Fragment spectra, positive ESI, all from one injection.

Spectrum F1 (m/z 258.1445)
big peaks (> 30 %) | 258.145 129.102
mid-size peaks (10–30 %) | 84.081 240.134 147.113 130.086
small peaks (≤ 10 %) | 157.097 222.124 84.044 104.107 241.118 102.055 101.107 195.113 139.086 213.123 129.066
The ion is C11H20N3O4+. Likely class: Carboxylic acids and derivatives. Observed at 2.6 min.
Peak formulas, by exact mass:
- 84.044 C4H6NO+
- 84.081 C5H10N+
- 101.107 C5H13N2+
- 102.055 C4H8NO2+
- 104.107 C5H14NO+
- 129.102 C6H13N2O+
- 130.086 C6H12NO2+
- 147.113 C6H15N2O2+
- 157.097 C7H13N2O2+
- 195.113 C10H15N2O2+
- 222.124 C11H16N3O2+
- 240.134 C11H18N3O3+
- 241.118 C11H17N2O4+
- 258.145 C11H20N3O4+ (precursor)

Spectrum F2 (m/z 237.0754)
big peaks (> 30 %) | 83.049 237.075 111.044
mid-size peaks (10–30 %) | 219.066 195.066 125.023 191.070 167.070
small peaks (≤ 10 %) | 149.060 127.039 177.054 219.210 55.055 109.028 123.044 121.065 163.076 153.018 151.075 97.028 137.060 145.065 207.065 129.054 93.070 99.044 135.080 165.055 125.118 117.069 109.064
The ion is C12H13O5+. Observed at 2.6 min.
Peak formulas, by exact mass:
- 55.055 C4H7+
- 83.049 C5H7O+
- 97.028 C5H5O2+
- 109.028 C6H5O2+
- 111.044 C6H7O2+
- 121.065 C8H9O+
- 123.044 C7H7O2+
- 125.023 C6H5O3+
- 127.039 C6H7O3+
- 129.054 C6H9O3+
- 137.060 C8H9O2+
- 145.065 C10H9O+
- 149.060 C9H9O2+
- 151.075 C9H11O2+
- 153.018 C7H5O4+
- 163.076 C10H11O2+
- 167.070 C9H11O3+
- 177.054 C10H9O3+
- 191.070 C11H11O3+
- 195.066 C10H11O4+
- 207.065 C11H11O4+
- 219.066 C12H11O4+
- 237.075 C12H13O5+ (precursor)

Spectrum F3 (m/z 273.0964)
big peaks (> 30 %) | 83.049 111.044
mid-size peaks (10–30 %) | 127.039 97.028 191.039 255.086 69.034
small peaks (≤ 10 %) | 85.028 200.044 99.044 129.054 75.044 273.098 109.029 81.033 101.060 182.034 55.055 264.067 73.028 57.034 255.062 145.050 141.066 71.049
The ion is C12H17O7+. Observed at 2.6 min.
Peak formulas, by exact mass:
- 69.034 C4H5O+
- 75.044 C3H7O2+
- 81.033 C5H5O+
- 83.049 C5H7O+
- 85.028 C4H5O2+
- 97.028 C5H5O2+
- 99.044 C5H7O2+
- 101.060 C5H9O2+
- 109.029 C6H5O2+
- 111.044 C6H7O2+
- 127.039 C6H7O3+
- 129.054 C6H9O3+
- 255.086 C12H15O6+
- 273.098 C12H17O7+ (precursor)

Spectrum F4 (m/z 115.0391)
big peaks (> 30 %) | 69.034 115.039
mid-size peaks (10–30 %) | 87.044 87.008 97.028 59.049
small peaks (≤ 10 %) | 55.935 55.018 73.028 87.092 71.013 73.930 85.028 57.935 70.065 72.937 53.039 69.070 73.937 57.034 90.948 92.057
C5H7O3+; most likely C5H6O3 as [M+H]+. No structure assigned. Observed at 2.2 min.
Peak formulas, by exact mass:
- 55.018 C3H3O+
- 59.049 C3H7O+
- 69.034 C4H5O+
- 71.013 C3H3O2+
- 73.028 C3H5O2+
- 85.028 C4H5O2+
- 87.008 C3H3O3+
- 87.044 C4H7O2+
- 97.028 C5H5O2+
- 115.039 C5H7O3+ (precursor)

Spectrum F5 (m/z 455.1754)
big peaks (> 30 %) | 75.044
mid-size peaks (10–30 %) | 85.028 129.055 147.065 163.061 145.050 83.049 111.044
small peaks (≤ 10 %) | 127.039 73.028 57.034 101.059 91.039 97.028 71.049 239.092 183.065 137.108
The ion is C18H31O13+. Likely class: Organooxygen compounds. Observed at 2.6 min.
Peak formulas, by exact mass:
- 57.034 C3H5O+
- 71.049 C4H7O+
- 73.028 C3H5O2+
- 75.044 C3H7O2+
- 83.049 C5H7O+
- 85.028 C4H5O2+
- 91.039 C3H7O3+
- 97.028 C5H5O2+
- 101.059 C5H9O2+
- 111.044 C6H7O2+
- 127.039 C6H7O3+
- 129.055 C6H9O3+
- 145.050 C6H9O4+
- 147.065 C6H11O4+
- 163.061 C6H11O5+

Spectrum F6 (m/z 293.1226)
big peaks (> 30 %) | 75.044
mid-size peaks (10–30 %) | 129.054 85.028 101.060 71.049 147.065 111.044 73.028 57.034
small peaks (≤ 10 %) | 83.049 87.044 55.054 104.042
The ion is C12H21O8+. Observed at 2.2 min.
Peak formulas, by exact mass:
- 57.034 C3H5O+
- 71.049 C4H7O+
- 73.028 C3H5O2+
- 75.044 C3H7O2+
- 83.049 C5H7O+
- 85.028 C4H5O2+
- 101.060 C5H9O2+
- 111.044 C6H7O2+
- 129.054 C6H9O3+
- 147.065 C6H11O4+
Candidates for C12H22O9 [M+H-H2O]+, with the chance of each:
- alpha-Rha-(1->2)-Rha, CC1OC(OC2C(O)OC(C)C(O)C2O)C(O)C(O)C1O: 0.06
- alpha-Rhap-(1->3)-Rhap, CC1OC(OC2C(O)C(C)OC(O)C2O)C(O)C(O)C1O: 0.05
- other: 0.89

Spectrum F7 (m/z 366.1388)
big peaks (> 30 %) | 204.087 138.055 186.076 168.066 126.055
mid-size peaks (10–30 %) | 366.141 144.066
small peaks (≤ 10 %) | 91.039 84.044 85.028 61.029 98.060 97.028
The ion is C14H24NO10+. Likely class: Organooxygen compounds. Observed at 2.3 min.
Peak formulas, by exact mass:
- 84.044 C4H6NO+
- 85.028 C4H5O2+
- 91.039 C3H7O3+
- 126.055 C6H8NO2+
- 138.055 C7H8NO2+
- 144.066 C6H10NO3+
- 168.066 C8H10NO3+
- 186.076 C8H12NO4+
- 204.087 C8H14NO5+
- 366.141 C14H24NO10+ (precursor)

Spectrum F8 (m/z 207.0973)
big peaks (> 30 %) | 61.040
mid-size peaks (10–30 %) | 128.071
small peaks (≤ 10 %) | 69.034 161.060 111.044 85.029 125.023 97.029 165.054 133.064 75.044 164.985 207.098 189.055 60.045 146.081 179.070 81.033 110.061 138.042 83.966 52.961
C7H15N2O5+; most likely C7H14N2O5 as [M+H]+. No structure assigned. Likely class: Organooxygen compounds. Observed at 2.2 min.
Peak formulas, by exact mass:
- 60.045 C2H6NO+
- 69.034 C4H5O+
- 75.044 C3H7O2+
- 85.029 C4H5O2+
- 97.029 C5H5O2+
- 111.044 C6H7O2+
- 125.023 C6H5O3+
- 128.071 C6H10NO2+
- 207.098 C7H15N2O5+ (precursor)
Candidates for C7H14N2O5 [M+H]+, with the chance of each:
- [(3R,4R,5R,6S)-3,4,5-trihydroxy-6-methyloxan-2-yl]urea, CC1OC(NC(N)=O)C(O)C(O)C1O: 0.37
- NC(=O)NC1COC(CO)C(O)C1O: 0.04
- NC(=O)NC1CC(O)C(O)C(CO)O1 (in silico): 0.03
- other: 0.56

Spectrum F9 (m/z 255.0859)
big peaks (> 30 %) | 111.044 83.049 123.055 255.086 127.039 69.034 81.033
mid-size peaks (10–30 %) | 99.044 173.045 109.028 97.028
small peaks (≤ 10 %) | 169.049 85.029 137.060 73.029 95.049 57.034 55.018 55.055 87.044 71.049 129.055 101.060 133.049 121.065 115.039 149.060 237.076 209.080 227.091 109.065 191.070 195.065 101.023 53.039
The ion is C12H15O6+. Observed at 2.2 min.
Peak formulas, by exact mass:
- 55.018 C3H3O+
- 55.055 C4H7+
- 57.034 C3H5O+
- 69.034 C4H5O+
- 71.049 C4H7O+
- 73.029 C3H5O2+
- 81.033 C5H5O+
- 83.049 C5H7O+
- 85.029 C4H5O2+
- 87.044 C4H7O2+
- 95.049 C6H7O+
- 97.028 C5H5O2+
- 99.044 C5H7O2+
- 109.028 C6H5O2+
- 111.044 C6H7O2+
- 127.039 C6H7O3+
- 137.060 C8H9O2+
- 169.049 C8H9O4+
- 173.045 C7H9O5+
- 255.086 C12H15O6+ (precursor)

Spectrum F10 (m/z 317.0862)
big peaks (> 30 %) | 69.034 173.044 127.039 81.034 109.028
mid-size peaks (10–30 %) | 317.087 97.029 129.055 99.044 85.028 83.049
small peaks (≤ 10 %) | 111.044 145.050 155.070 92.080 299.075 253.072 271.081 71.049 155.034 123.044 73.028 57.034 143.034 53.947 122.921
The ion is C13H17O9+. Observed at 2.1 min.
Peak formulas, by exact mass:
- 69.034 C4H5O+
- 71.049 C4H7O+
- 81.034 C5H5O+
- 83.049 C5H7O+
- 85.028 C4H5O2+
- 97.029 C5H5O2+
- 99.044 C5H7O2+
- 109.028 C6H5O2+
- 111.044 C6H7O2+
- 123.044 C7H7O2+
- 127.039 C6H7O3+
- 129.055 C6H9O3+
- 145.050 C6H9O4+
- 155.034 C7H7O4+
- 155.070 C8H11O3+
- 173.044 C7H9O5+
- 253.072 C12H13O6+
- 271.081 C12H15O7+
- 299.075 C13H15O8+
- 317.087 C13H17O9+ (precursor)

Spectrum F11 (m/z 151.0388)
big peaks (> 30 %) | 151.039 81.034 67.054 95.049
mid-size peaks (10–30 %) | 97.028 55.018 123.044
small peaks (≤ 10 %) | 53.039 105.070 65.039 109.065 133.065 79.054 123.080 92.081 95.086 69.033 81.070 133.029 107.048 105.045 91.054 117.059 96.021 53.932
The ion is C8H7O3+. Observed at 2.6 min.
Peak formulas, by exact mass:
- 53.039 C4H5+
- 55.018 C3H3O+
- 65.039 C5H5+
- 67.054 C5H7+
- 69.033 C4H5O+
- 79.054 C6H7+
- 81.034 C5H5O+
- 95.049 C6H7O+
- 97.028 C5H5O2+
- 107.048 C7H7O+
- 123.044 C7H7O2+
- 133.029 C8H5O2+
- 151.039 C8H7O3+ (precursor)

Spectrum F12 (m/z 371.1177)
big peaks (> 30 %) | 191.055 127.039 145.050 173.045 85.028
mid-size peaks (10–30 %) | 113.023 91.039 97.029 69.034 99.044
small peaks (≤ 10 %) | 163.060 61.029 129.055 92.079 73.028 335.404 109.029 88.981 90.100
C13H23O12+; most likely C13H22O12 as [M+H]+. No structure assigned. Likely class: Organooxygen compounds. Observed at 2.4 min.
Peak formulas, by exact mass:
- 61.029 C2H5O2+
- 69.034 C4H5O+
- 85.028 C4H5O2+
- 91.039 C3H7O3+
- 97.029 C5H5O2+
- 99.044 C5H7O2+
- 113.023 C5H5O3+
- 127.039 C6H7O3+
- 129.055 C6H9O3+
- 145.050 C6H9O4+
- 163.060 C6H11O5+
- 173.045 C7H9O5+
- 191.055 C7H11O6+

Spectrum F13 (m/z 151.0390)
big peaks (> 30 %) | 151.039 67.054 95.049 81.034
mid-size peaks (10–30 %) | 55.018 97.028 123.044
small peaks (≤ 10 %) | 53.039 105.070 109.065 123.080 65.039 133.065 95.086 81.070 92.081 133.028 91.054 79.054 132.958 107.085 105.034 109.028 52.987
The ion is C8H7O3+. Observed at 2.2 min.
Peak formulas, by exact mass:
- 53.039 C4H5+
- 55.018 C3H3O+
- 65.039 C5H5+
- 67.054 C5H7+
- 79.054 C6H7+
- 81.034 C5H5O+
- 95.049 C6H7O+
- 97.028 C5H5O2+
- 105.034 C7H5O+
- 123.044 C7H7O2+
- 133.028 C8H5O2+
- 151.039 C8H7O3+ (precursor)

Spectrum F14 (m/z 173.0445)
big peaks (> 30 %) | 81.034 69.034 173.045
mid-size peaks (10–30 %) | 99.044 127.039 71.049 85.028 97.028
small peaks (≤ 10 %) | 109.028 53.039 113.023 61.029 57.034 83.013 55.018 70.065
The ion is C7H9O5+. Observed at 2.3 min.
Peak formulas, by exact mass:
- 53.039 C4H5+
- 61.029 C2H5O2+
- 69.034 C4H5O+
- 71.049 C4H7O+
- 81.034 C5H5O+
- 85.028 C4H5O2+
- 97.028 C5H5O2+
- 99.044 C5H7O2+
- 109.028 C6H5O2+
- 113.023 C5H5O3+
- 127.039 C6H7O3+
- 173.045 C7H9O5+ (precursor)

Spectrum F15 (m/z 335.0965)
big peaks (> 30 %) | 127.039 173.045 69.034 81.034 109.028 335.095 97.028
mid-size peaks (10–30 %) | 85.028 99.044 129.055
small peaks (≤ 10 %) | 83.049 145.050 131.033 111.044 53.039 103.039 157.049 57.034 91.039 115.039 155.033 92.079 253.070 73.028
Best ion formula, uncertain: C13H19O10+. Another ion of the same compound would help confirm this. Observed at 2.1 min.
Peak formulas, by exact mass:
- 53.039 C4H5+
- 69.034 C4H5O+
- 81.034 C5H5O+
- 83.049 C5H7O+
- 85.028 C4H5O2+
- 97.028 C5H5O2+
- 99.044 C5H7O2+
- 109.028 C6H5O2+
- 111.044 C6H7O2+
- 127.039 C6H7O3+
- 129.055 C6H9O3+
- 131.033 C5H7O4+
- 145.050 C6H9O4+
- 173.045 C7H9O5+
- 335.095 C13H19O10+ (precursor)

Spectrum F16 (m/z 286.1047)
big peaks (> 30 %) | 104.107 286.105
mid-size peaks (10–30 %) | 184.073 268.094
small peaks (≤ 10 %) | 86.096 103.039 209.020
The ion is C9H21NO7P+. Likely class: Glycerophospholipids. Observed at 2.2 min.
Peak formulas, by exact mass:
- 86.096 C5H12N+
- 104.107 C5H14NO+
- 184.073 C5H15NO4P+
- 268.094 C9H19NO6P+
- 286.105 C9H21NO7P+ (precursor)
Candidates, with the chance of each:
- alpha-lysophosphatidylcholine, C[N+](C)(C)CCOP(=O)(O)OCC(CO)OC=O as [M+H]+: 0.23
- C[N+](C)(C)CCOP(=O)([O-])OCC(O)COC=O as [M+H]+ (in silico): 0.14
- other: 0.63

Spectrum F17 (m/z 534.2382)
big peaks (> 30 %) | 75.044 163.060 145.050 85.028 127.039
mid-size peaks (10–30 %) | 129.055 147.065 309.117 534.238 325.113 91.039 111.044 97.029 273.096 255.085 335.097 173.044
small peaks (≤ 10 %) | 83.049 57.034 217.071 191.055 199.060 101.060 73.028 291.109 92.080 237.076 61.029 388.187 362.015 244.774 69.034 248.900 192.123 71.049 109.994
C20H40NO15+; most likely C20H36O15 as [M+NH4]+. No structure assigned. Likely class: Organooxygen compounds. Observed at 2.5 min.
Peak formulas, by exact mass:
- 57.034 C3H5O+
- 61.029 C2H5O2+
- 73.028 C3H5O2+
- 75.044 C3H7O2+
- 83.049 C5H7O+
- 85.028 C4H5O2+
- 91.039 C3H7O3+
- 97.029 C5H5O2+
- 101.060 C5H9O2+
- 111.044 C6H7O2+
- 127.039 C6H7O3+
- 129.055 C6H9O3+
- 145.050 C6H9O4+
- 147.065 C6H11O4+
- 163.060 C6H11O5+
- 173.044 C7H9O5+
- 191.055 C7H11O6+
- 199.060 C9H11O5+
- 217.071 C9H13O6+
- 237.076 C12H13O5+
- 255.085 C12H15O6+
- 273.096 C12H17O7+
- 291.109 C12H19O8+
- 309.117 C12H21O9+
- 325.113 C12H21O10+
- 534.238 C20H40NO15+ (precursor)

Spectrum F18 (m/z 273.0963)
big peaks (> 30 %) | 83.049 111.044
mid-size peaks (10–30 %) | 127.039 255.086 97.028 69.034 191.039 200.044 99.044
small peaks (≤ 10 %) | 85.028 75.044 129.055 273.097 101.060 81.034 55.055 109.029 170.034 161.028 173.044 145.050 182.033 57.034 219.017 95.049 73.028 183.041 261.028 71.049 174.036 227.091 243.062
The ion is C12H17O7+. Observed at 2.2 min.
Peak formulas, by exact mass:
- 55.055 C4H7+
- 69.034 C4H5O+
- 75.044 C3H7O2+
- 81.034 C5H5O+
- 83.049 C5H7O+
- 85.028 C4H5O2+
- 97.028 C5H5O2+
- 99.044 C5H7O2+
- 101.060 C5H9O2+
- 109.029 C6H5O2+
- 111.044 C6H7O2+
- 127.039 C6H7O3+
- 129.055 C6H9O3+
- 255.086 C12H15O6+
- 273.097 C12H17O7+ (precursor)

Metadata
Species: Homo sapiens
Material: breast milk
Method: LC-MS/MS positive, data-dependent MS2 setting IE0
Project: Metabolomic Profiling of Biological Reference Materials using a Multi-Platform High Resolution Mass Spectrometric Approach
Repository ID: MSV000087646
